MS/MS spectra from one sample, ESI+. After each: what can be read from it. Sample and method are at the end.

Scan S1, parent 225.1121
abundant (> 50 %)	55.0177 [C3H3O+] / 105.0332 [C7H5O+]
less abundant (15–50 %)	81.0697 [C6H9+]
low abundance (≤ 15 %)	57.0698 [C4H9+] / 68.9969 [C3HO2+] / 79.0541 [C6H7+] / 95.0854 [C7H11+] / 104.9920 / 147.0437 [C9H7O2+ (C3H10O2 lost)] / 209.0124
What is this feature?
Composition C12H17O4+; not identified further. It comes off at 4.4 min.

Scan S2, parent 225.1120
abundant (> 50 %)	55.0177 [C3H3O+]
less abundant (15–50 %)	79.0539 [C6H7+] / 81.0696 [C6H9+] / 105.0331 [C7H5O+]
low abundance (≤ 15 %)	57.0698 / 95.0487 / 99.0801 / 209.0131
Identity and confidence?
Composition C12H17O4+; not identified further. It comes off at 4.6 min.

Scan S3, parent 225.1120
abundant (> 50 %)	55.0177 [C3H3O+]
less abundant (15–50 %)	81.0696 [C6H9+] / 105.0331 [C7H5O+]
low abundance (≤ 15 %)	57.0699 / 79.0540 [C6H7+] / 95.0850 / 99.0802 / 147.0443 / 209.0117
What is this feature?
C12H17O4+; most likely C12H16O4 as [M+H]+. No structure assigned. It comes off at 3.9 min.
Chance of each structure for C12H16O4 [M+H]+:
  (2-prop-2-enoyloxycyclohexyl) prop-2-enoate, C=CC(=O)OC1CCCCC1OC(=O)C=C 0.08
  (4-prop-2-enoyloxycyclohexyl) prop-2-enoate, C=CC(=O)OC1CCC(OC(=O)C=C)CC1 0.08
  (3-prop-2-enoyloxycyclohexyl) prop-2-enoate, C=CC(=O)OC1CCCC(OC(=O)C=C)C1 0.03
  none of these 0.81

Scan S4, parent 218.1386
abundant (> 50 %)	100.0753 [C5H10NO+]
less abundant (15–50 %)	156.0730
low abundance (≤ 15 %)	45.0334 [C2H5O+] / 55.0542 [C4H7+] / 83.0490 [C5H7O+] / 84.0522 / 101.0592 [C5H9O2+] / 111.0439 [C6H7O2+] / 112.0472 / 174.0838
What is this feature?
Composition C10H20NO4+; not identified further. It comes off at 4.5 min.

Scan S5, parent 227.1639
abundant (> 50 %)	55.0540 [C4H7+]
less abundant (15–50 %)	73.0280 [C3H5O2+] / 83.0851 [C6H11+]
low abundance (≤ 15 %)	55.0176 [C3H3O+] / 57.0698 [C4H9+] / 79.0541 / 81.0694 / 95.0849 / 109.1007 / 123.0796
What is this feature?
C13H23O3+; most likely C13H22O3 as [M+H]+. No structure assigned. It comes off at 3.8 min.

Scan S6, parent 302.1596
abundant (> 50 %)	99.0436 [C5H7O2+]
low abundance (≤ 15 %)	55.0177 [C3H3O+] / 139.9363 / 213.1115 [C11H17O4+ (C3H7NO2 lost)] / 285.0829
Identity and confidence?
C14H24NO6+; most likely C14H20O6 as [M+NH4]+. No structure assigned. It comes off at 3.7 min.

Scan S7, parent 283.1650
abundant (> 50 %)	88.0755 [C4H10NO+] / 142.0861 [C7H12NO2+]
low abundance (≤ 15 %)	55.0178 [C3H3O+]
What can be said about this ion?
Best ion formula, uncertain: C14H23N2O4+. It comes off at 4.3 min.

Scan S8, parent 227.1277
abundant (> 50 %)	55.0542 [C4H7+] / 83.0853 [C6H11+]
less abundant (15–50 %)	73.0283 [C3H5O2+] / 84.9596 / 90.9764
low abundance (≤ 15 %)	55.0178 [C3H3O+] / 57.0698 [C4H9+] / 69.0699 [C5H9+] / 81.0698 [C6H9+] / 107.0847 [C8H11+]
Identity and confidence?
C12H19O4+; most likely C12H18O4 as [M+H]+. No structure assigned. It comes off at 4.4 min.
Chance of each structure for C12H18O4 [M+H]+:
  1,6-Bis(acryloyloxy)hexane, C=CC(=O)OCCCCCCOC(=O)C=C 0.30
  (3-methyl-5-prop-2-enoyloxypentyl) prop-2-enoate, C=CC(=O)OCCC(C)CCOC(=O)C=C 0.08
  5-prop-2-enoyloxyhexyl prop-2-enoate, C=CC(=O)OCCCCC(C)OC(=O)C=C 0.06
  1-prop-2-enoyloxyhexyl prop-2-enoate, C=CC(=O)OC(CCCCC)OC(=O)C=C 0.05
  2-prop-2-enoyloxyhexyl prop-2-enoate, C=CC(=O)OCC(CCCC)OC(=O)C=C 0.04
  none of these 0.47

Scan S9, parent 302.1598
abundant (> 50 %)	99.0435 [C5H7O2+] / 102.0908 [C5H12NO+]
less abundant (15–50 %)	123.1162 [C9H15+] / 202.1068 [C9H16NO4+]
low abundance (≤ 15 %)	55.0178 [C3H3O+] / 57.0694 [C4H9+] / 58.0652 [C3H8N+] / 62.0599 [C2H8NO+] / 81.0698 [C6H9+] / 213.1114 [C11H17O4+ (C3H7NO2 lost)]
What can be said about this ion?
Composition C14H24NO6+; not identified further. Class: Carboxylic acids and derivatives. It comes off at 4.7 min.

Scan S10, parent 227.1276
abundant (> 50 %)	55.0541 [C4H7+] / 83.0852 [C6H11+] / 90.9763
less abundant (15–50 %)	73.0281 [C3H5O2+] / 84.9592
low abundance (≤ 15 %)	55.0177 [C3H3O+] / 69.0699 [C5H9+] / 85.9626 / 121.1009 [C9H13+] / 192.9939
Identity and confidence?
C12H19O4+; most likely C12H18O4 as [M+H]+. No structure assigned. It comes off at 4.8 min.
Chance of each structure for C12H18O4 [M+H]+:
  1,6-Bis(acryloyloxy)hexane, C=CC(=O)OCCCCCCOC(=O)C=C 0.30
  (3-methyl-5-prop-2-enoyloxypentyl) prop-2-enoate, C=CC(=O)OCCC(C)CCOC(=O)C=C 0.08
  5-prop-2-enoyloxyhexyl prop-2-enoate, C=CC(=O)OCCCCC(C)OC(=O)C=C 0.06
  1-prop-2-enoyloxyhexyl prop-2-enoate, C=CC(=O)OC(CCCCC)OC(=O)C=C 0.05
  2-prop-2-enoyloxyhexyl prop-2-enoate, C=CC(=O)OCC(CCCC)OC(=O)C=C 0.04
  none of these 0.47

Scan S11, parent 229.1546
abundant (> 50 %)	100.0755 [C5H10NO+]
low abundance (≤ 15 %)	55.0542 / 69.0698 [C5H9+] / 88.0756 [C4H10NO+] / 95.0860 / 105.0331 / 108.0441 [C6H6NO+] / 114.0911 [C6H12NO+] / 115.0753 [C6H11O2+] / 229.1546 [C11H21N2O3+ (precursor)]
Annotation?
Best ion formula, uncertain: C11H21N2O3+. It comes off at 4.5 min.

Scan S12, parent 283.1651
abundant (> 50 %)	88.0755 [C4H10NO+] / 142.0859 [C7H12NO2+]
low abundance (≤ 15 %)	55.0178 [C3H3O+]
What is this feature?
Best ion formula, uncertain: C14H23N2O4+. It comes off at 4.7 min.

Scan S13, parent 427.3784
abundant (> 50 %)	203.1275 [C10H19O4+] / 204.1310
less abundant (15–50 %)	139.1116 [C9H15O+]
low abundance (≤ 15 %)	57.0698 [C4H9+] / 71.0854 [C5H11+] / 72.0888 / 81.0699 [C6H9+] / 121.1008 [C9H13+] / 140.1148 / 204.1092
Annotation?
C26H51O4+; most likely C26H50O4 as [M+H]+. No structure assigned. Class: Fatty Acyls. It comes off at 4.6 min.
Chance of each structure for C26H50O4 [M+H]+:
  bis (2ethylhexyl) sebacate, CCCCC(CC)COC(=O)CCCCCCCCC(=O)OCC(CC)CCCC 0.30
  Dioctyl sebacate, CCCCCCCCOC(=O)CCCCCCCCC(=O)OCCCCCCCC 0.18
  bis(6-methylheptyl) decanedioate, CC(C)CCCCCOC(=O)CCCCCCCCC(=O)OCCCCCC(C)C 0.05
  bis(2-ethylhexyl) 2-ethyloctanedioate, CCCCC(CC)COC(=O)CCCCCC(CC)C(=O)OCC(CC)CCCC 0.04
  none of these 0.43

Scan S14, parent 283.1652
abundant (> 50 %)	88.0753 [C4H10NO+] / 142.0856 [C7H12NO2+]
low abundance (≤ 15 %)	55.0177 [C3H3O+] / 57.0697
Which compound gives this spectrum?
Best ion formula, uncertain: C14H23N2O4+. It comes off at 3.7 min.

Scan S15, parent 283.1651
abundant (> 50 %)	88.0755 [C4H10NO+] / 142.0859 [C7H12NO2+]
low abundance (≤ 15 %)	55.0178 [C3H3O+]
Identity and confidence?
Best ion formula, uncertain: C14H23N2O4+. It comes off at 4.1 min.

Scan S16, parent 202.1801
abundant (> 50 %)	102.0911 [C5H12NO+]
less abundant (15–50 %)	62.0599 [C2H8NO+] / 84.0806 [C5H10N+] / 99.0438 / 145.0491 / 202.1802 [C11H24NO2+ (precursor)]
low abundance (≤ 15 %)	44.0494 [C2H6N+] / 57.0700 [C4H9+] / 85.0648 [C5H9O+] / 101.0231
What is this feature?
Formula C11H23NO2, ion [M+H]+. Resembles 4-Hydroxy-1-(2-hydroxyethyl)-2,2,6,6-tetramethylpiperidine (CC1(C)CC(O)CC(C)(C)N1CCO) but not peak for peak; possibly an isomer. It comes off at 4.8 min.

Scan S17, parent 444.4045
abundant (> 50 %)	185.1170 [C10H17O3+] / 203.1275 [C10H19O4+]
less abundant (15–50 %)	139.1112 [C9H15O+]
low abundance (≤ 15 %)	57.0695 [C4H9+] / 71.0851 [C5H11+] / 121.1006 [C9H13+] / 221.0840 / 222.0846 / 239.0949 / 240.0952
Identity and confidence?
Composition C26H54NO4+; not identified further. Class: Fatty Acyls. It comes off at 4.4 min.

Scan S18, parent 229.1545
abundant (> 50 %)	100.0755 [C5H10NO+]
less abundant (15–50 %)	69.0698 [C5H9+] / 108.0442 [C6H6NO+]
low abundance (≤ 15 %)	55.0542 [C4H7+] / 88.0756 [C4H10NO+] / 91.9840 / 101.0598 [C5H9O2+] / 114.0911 [C6H12NO+] / 115.0755 [C6H11O2+] / 229.1561 [C11H21N2O3+ (precursor)]
Annotation?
Best ion formula, uncertain: C11H21N2O3+. It comes off at 4.1 min.

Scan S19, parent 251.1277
abundant (> 50 %)	59.0489 [C3H7O+]
less abundant (15–50 %)	98.9837 / 149.0226 [C8H5O3+]
low abundance (≤ 15 %)	57.0336 [C3H5O+] / 95.0486 [C6H7O+] / 95.0852 [C7H11+] / 120.0567
What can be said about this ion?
C14H19O4+; most likely C14H18O4 as [M+H]+. No structure assigned. It comes off at 4.3 min.
Chance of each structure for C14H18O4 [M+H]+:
  Dipropyl phthalate, CCCOC(=O)c1ccccc1C(=O)OCCC 0.28
  CC1COC(c2ccc(C3OCC(C)O3)cc2)O1 0.06
  ethyl 2-(4-acetylphenoxy)-2-methylpropanoate, CCOC(=O)C(C)(C)Oc1ccc(C(C)=O)cc1 0.03
  CC(C)(O)C(=O)c1ccc(C(=O)C(C)(C)O)cc1 0.03
  none of these 0.60

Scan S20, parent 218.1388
abundant (> 50 %)	100.0754 [C5H10NO+]
low abundance (≤ 15 %)	45.0334 [C2H5O+] / 55.0542 [C4H7+] / 83.0490 [C5H7O+] / 87.0438 [C4H7O2+] / 101.0597 [C5H9O2+] / 111.0438 [C6H7O2+] / 112.0472 / 156.0734 / 174.0825
Which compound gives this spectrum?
Composition C10H20NO4+; not identified further. It comes off at 3.7 min.

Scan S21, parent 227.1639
abundant (> 50 %)	55.0542 [C4H7+] / 83.0854 [C6H11+]
less abundant (15–50 %)	73.0283 [C3H5O2+]
low abundance (≤ 15 %)	55.0178 [C3H3O+] / 57.0700 / 69.0696 / 84.9595 / 90.9765 / 95.0854 / 121.1007
Which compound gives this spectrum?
Composition C13H23O3+; not identified further. It comes off at 4.0 min.

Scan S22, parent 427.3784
abundant (> 50 %)	185.1168 [C10H17O3+] / 203.1275 [C10H19O4+] / 204.1309
less abundant (15–50 %)	71.0854 [C5H11+] / 121.1008 [C9H13+] / 139.1114 [C9H15O+] / 140.1149 / 186.1205
low abundance (≤ 15 %)	57.0698 [C4H9+] / 122.1044
Identity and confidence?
C26H51O4+; most likely C26H50O4 as [M+H]+. No structure assigned. It comes off at 4.2 min.
Chance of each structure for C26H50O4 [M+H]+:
  bis (2ethylhexyl) sebacate, CCCCC(CC)COC(=O)CCCCCCCCC(=O)OCC(CC)CCCC 0.10
  Dioctyl sebacate, CCCCCCCCOC(=O)CCCCCCCCC(=O)OCCCCCCCC 0.10
  bis(6-methylheptyl) decanedioate, CC(C)CCCCCOC(=O)CCCCCCCCC(=O)OCCCCCC(C)C 0.03
  none of these 0.77

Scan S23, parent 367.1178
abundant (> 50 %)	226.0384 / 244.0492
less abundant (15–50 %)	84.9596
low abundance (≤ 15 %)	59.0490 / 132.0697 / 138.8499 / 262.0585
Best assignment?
No annotation. It comes off at 4.1 min.

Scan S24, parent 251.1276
abundant (> 50 %)	59.0491 [C3H7O+]
less abundant (15–50 %)	98.9840 / 149.0231 [C8H5O3+]
low abundance (≤ 15 %)	57.0334 [C3H5O+] / 57.0696 [C4H9+] / 95.0488 [C6H7O+] / 95.0856 [C7H11+] / 105.0341 / 120.0568 / 153.0691 [C12H9+ (C2H10O4 lost)]
Best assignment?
C14H19O4+; most likely C14H18O4 as [M+H]+. No structure assigned. It comes off at 4.0 min.
Chance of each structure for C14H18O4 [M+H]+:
  Dipropyl phthalate, CCCOC(=O)c1ccccc1C(=O)OCCC 0.28
  CC1COC(c2ccc(C3OCC(C)O3)cc2)O1 0.06
  ethyl 2-(4-acetylphenoxy)-2-methylpropanoate, CCOC(=O)C(C)(C)Oc1ccc(C(C)=O)cc1 0.03
  CC(C)(O)C(=O)c1ccc(C(=O)C(C)(C)O)cc1 0.03
  none of these 0.60

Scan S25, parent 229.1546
abundant (> 50 %)	100.0753 [C5H10NO+]
low abundance (≤ 15 %)	55.0541 [C4H7+] / 69.0696 [C5H9+] / 73.0645 / 83.0850 [C6H11+] / 88.0757 [C4H10NO+] / 108.0440 [C6H6NO+] / 114.0911 [C6H12NO+] / 115.0748 [C6H11O2+] / 229.1539 [C11H21N2O3+ (precursor)]
What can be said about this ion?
Best ion formula, uncertain: C11H21N2O3+. It comes off at 4.7 min.

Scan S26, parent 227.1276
abundant (> 50 %)	55.0542 [C4H7+]
less abundant (15–50 %)	73.0283 [C3H5O2+] / 83.0854 [C6H11+] / 90.9765
low abundance (≤ 15 %)	55.0178 [C3H3O+] / 84.9596 / 85.9630 / 102.9701 / 120.9807
Identity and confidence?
C12H19O4+; most likely C12H18O4 as [M+H]+. No structure assigned. It comes off at 4.6 min.
Chance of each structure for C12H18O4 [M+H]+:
  1,6-Bis(acryloyloxy)hexane, C=CC(=O)OCCCCCCOC(=O)C=C 0.48
  (3-methyl-5-prop-2-enoyloxypentyl) prop-2-enoate, C=CC(=O)OCCC(C)CCOC(=O)C=C 0.07
  2-prop-2-enoyloxyhexyl prop-2-enoate, C=CC(=O)OCC(CCCC)OC(=O)C=C 0.04
  5-prop-2-enoyloxyhexyl prop-2-enoate, C=CC(=O)OCCCCC(C)OC(=O)C=C 0.04
  none of these 0.37

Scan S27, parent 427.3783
abundant (> 50 %)	203.1276 [C10H19O4+] / 204.1309
less abundant (15–50 %)	139.1114 [C9H15O+]
low abundance (≤ 15 %)	57.0697 [C4H9+] / 71.0853 [C5H11+] / 72.0884 / 81.0700 / 121.1008 [C9H13+] / 122.1040 / 140.1149
What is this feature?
C26H51O4+; most likely C26H50O4 as [M+H]+. No structure assigned. Class: Fatty Acyls. It comes off at 4.4 min.
Chance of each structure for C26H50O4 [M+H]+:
  bis (2ethylhexyl) sebacate, CCCCC(CC)COC(=O)CCCCCCCCC(=O)OCC(CC)CCCC 0.30
  Dioctyl sebacate, CCCCCCCCOC(=O)CCCCCCCCC(=O)OCCCCCCCC 0.18
  bis(6-methylheptyl) decanedioate, CC(C)CCCCCOC(=O)CCCCCCCCC(=O)OCCCCCC(C)C 0.05
  bis(2-ethylhexyl) 2-ethyloctanedioate, CCCCC(CC)COC(=O)CCCCCC(CC)C(=O)OCC(CC)CCCC 0.04
  none of these 0.43

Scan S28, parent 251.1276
abundant (> 50 %)	59.0489 [C3H7O+]
less abundant (15–50 %)	98.9837 / 149.0225 [C8H5O3+]
low abundance (≤ 15 %)	57.0334 [C3H5O+] / 76.8797 / 95.0489 [C6H7O+] / 95.0854 [C7H11+] / 106.0292 / 120.0564
Identity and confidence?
C14H19O4+; most likely C14H18O4 as [M+H]+. No structure assigned. It comes off at 3.8 min.
Chance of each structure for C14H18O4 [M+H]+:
  Dipropyl phthalate, CCCOC(=O)c1ccccc1C(=O)OCCC 0.28
  CC1COC(c2ccc(C3OCC(C)O3)cc2)O1 0.06
  ethyl 2-(4-acetylphenoxy)-2-methylpropanoate, CCOC(=O)C(C)(C)Oc1ccc(C(C)=O)cc1 0.03
  CC(C)(O)C(=O)c1ccc(C(=O)C(C)(C)O)cc1 0.03
  none of these 0.60

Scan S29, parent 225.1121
abundant (> 50 %)	55.0177 [C3H3O+]
less abundant (15–50 %)	79.0539 [C6H7+] / 81.0696 [C6H9+] / 105.0331 [C7H5O+]
low abundance (≤ 15 %)	55.0543 / 57.0697 / 69.0700 / 95.0488 / 95.0850 / 147.0432
Best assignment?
Composition C12H17O4+; not identified further. It comes off at 4.1 min.

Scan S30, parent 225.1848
abundant (> 50 %)	55.0177 [C3H3O+]
less abundant (15–50 %)	79.0540 [C6H7+] / 81.0696 [C6H9+] / 105.0331
low abundance (≤ 15 %)	57.0697 [C4H9+] / 69.0699 / 99.0799 / 147.0444 / 207.0319 / 209.0113
Annotation?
C14H25O2+; most likely C14H24O2 as [M+H]+. No structure assigned. It comes off at 3.8 min.
Chance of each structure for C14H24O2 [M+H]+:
  CC(C)C(=O)OC1CC2CCC1(C)C2(C)C 0.14
  Neryl butyrate, CCCC(=O)OCC=C(C)CCC=C(C)C 0.08
  geranyl isobutyrate, CC(C)=CCCC(C)=CCOC(=O)C(C)C 0.07
  Bornyl butyrate, CCCC(=O)OC1CC2CCC1(C)C2(C)C 0.05
  none of these 0.66

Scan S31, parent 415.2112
abundant (> 50 %)	119.0853 [C9H11+]
low abundance (≤ 15 %)	73.0467 / 91.0571 / 344.9747
What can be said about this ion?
Composition C24H31O6+; not identified further. It comes off at 3.9 min.
Chance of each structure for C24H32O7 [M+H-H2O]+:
  Schizandrin, COc1cc2c(c(OC)c1OC)-c1c(cc(OC)c(OC)c1OC)CC(C)(O)C(C)C2 0.30
  none of these 0.70

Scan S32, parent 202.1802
abundant (> 50 %)	102.0908 [C5H12NO+]
less abundant (15–50 %)	62.0598 [C2H8NO+] / 84.0803 [C5H10N+] / 99.0434 / 101.0227 / 145.0490 / 202.1790 [C11H24NO2+ (precursor)]
low abundance (≤ 15 %)	44.0495 [C2H6N+] / 58.0652 [C3H8N+] / 115.0943
What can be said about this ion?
[M+H]+ of C11H23NO2. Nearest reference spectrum 4-Hydroxy-1-(2-hydroxyethyl)-2,2,6,6-tetramethylpiperidine, OC1CC(C)(C)N(CCO)C(C)(C)C1; the fit is partial, so an isomer is as likely. It comes off at 4.4 min.

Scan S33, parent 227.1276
abundant (> 50 %)	55.0541 [C4H7+]
less abundant (15–50 %)	73.0282 [C3H5O2+] / 83.0853 [C6H11+]
low abundance (≤ 15 %)	55.0177 [C3H3O+] / 84.9596 / 95.0851
Annotation?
C12H19O4+; most likely C12H18O4 as [M+H]+. No structure assigned. It comes off at 3.9 min.
Chance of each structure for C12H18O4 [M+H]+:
  1,6-Bis(acryloyloxy)hexane, C=CC(=O)OCCCCCCOC(=O)C=C 0.49
  (3-methyl-5-prop-2-enoyloxypentyl) prop-2-enoate, C=CC(=O)OCCC(C)CCOC(=O)C=C 0.07
  2-prop-2-enoyloxyhexyl prop-2-enoate, C=CC(=O)OCC(CCCC)OC(=O)C=C 0.04
  5-prop-2-enoyloxyhexyl prop-2-enoate, C=CC(=O)OCCCCC(C)OC(=O)C=C 0.04
  none of these 0.36

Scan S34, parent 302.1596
abundant (> 50 %)	99.0436 [C5H7O2+]
less abundant (15–50 %)	102.0907
low abundance (≤ 15 %)	55.0178 [C3H3O+] / 123.1163 [C9H15+] / 141.0905 [C8H13O2+] / 163.0752 [C10H11O2+] / 213.1109 [C11H17O4+ (C3H7NO2 lost)] / 247.9559
What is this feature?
Composition C14H24NO6+; not identified further. It comes off at 4.1 min.

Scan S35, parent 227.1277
abundant (> 50 %)	55.0542 [C4H7+] / 83.0854 [C6H11+]
less abundant (15–50 %)	73.0283 [C3H5O2+] / 84.9596
low abundance (≤ 15 %)	55.0179 [C3H3O+] / 57.0699 / 69.0699 [C5H9+] / 90.9765 / 95.0854 / 123.0802
Which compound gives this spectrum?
C12H19O4+; most likely C12H18O4 as [M+H]+. No structure assigned. It comes off at 4.1 min.
Chance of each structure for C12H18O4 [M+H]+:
  1,6-Bis(acryloyloxy)hexane, C=CC(=O)OCCCCCCOC(=O)C=C 0.48
  (3-methyl-5-prop-2-enoyloxypentyl) prop-2-enoate, C=CC(=O)OCCC(C)CCOC(=O)C=C 0.07
  2-prop-2-enoyloxyhexyl prop-2-enoate, C=CC(=O)OCC(CCCC)OC(=O)C=C 0.04
  5-prop-2-enoyloxyhexyl prop-2-enoate, C=CC(=O)OCCCCC(C)OC(=O)C=C 0.04
  none of these 0.37

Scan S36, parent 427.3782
abundant (> 50 %)	203.1275 [C10H19O4+] / 204.1309
less abundant (15–50 %)	139.1113 [C9H15O+]
low abundance (≤ 15 %)	57.0697 [C4H9+] / 71.0852 [C5H11+] / 81.0691 / 121.1008 [C9H13+] / 122.1047 / 140.1147 / 157.1225
Annotation?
C26H51O4+; most likely C26H50O4 as [M+H]+. No structure assigned. Class: Fatty Acyls. It comes off at 3.9 min.
Chance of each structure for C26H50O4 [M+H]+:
  bis (2ethylhexyl) sebacate, CCCCC(CC)COC(=O)CCCCCCCCC(=O)OCC(CC)CCCC 0.30
  Dioctyl sebacate, CCCCCCCCOC(=O)CCCCCCCCC(=O)OCCCCCCCC 0.18
  bis(6-methylheptyl) decanedioate, CC(C)CCCCCOC(=O)CCCCCCCCC(=O)OCCCCCC(C)C 0.05
  bis(2-ethylhexyl) 2-ethyloctanedioate, CCCCC(CC)COC(=O)CCCCCC(CC)C(=O)OCC(CC)CCCC 0.04
  none of these 0.43

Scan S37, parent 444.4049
abundant (> 50 %)	185.1170 [C10H17O3+] / 203.1275 [C10H19O4+]
less abundant (15–50 %)	139.1116 [C9H15O+]
low abundance (≤ 15 %)	57.0698 [C4H9+] / 71.0854 [C5H11+] / 121.1008 [C9H13+] / 221.0849 / 222.0860 / 239.0934 / 240.0948
Identity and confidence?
Composition C26H54NO4+; not identified further. Class: Fatty Acyls. It comes off at 4.6 min.

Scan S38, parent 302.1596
abundant (> 50 %)	99.0437 [C5H7O2+] / 102.0910 [C5H12NO+]
less abundant (15–50 %)	123.1164 [C9H15+]
low abundance (≤ 15 %)	81.0695 [C6H9+] / 87.0685 / 141.0904 [C8H13O2+] / 145.0493 [C6H9O4+] / 162.0758 [C6H12NO4+] / 202.1061 [C9H16NO4+] / 213.1107 [C11H17O4+ (C3H7NO2 lost)]
Annotation?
Composition C14H24NO6+; not identified further. Class: Carboxylic acids and derivatives. It comes off at 4.5 min.

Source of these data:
Sample origin: Homo sapiens
Mass spectrometer: Orbitrap Eclipse
Study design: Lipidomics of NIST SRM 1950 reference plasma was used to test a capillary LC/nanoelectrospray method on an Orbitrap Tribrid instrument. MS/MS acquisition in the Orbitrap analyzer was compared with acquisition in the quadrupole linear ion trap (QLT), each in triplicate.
Run details: material: plasma (NIST SRM 1950 reference material)
Dataset: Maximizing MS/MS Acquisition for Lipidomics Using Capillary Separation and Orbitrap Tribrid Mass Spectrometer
Keywords: lipidomics, nanoLC, tribrid instrument
MassIVE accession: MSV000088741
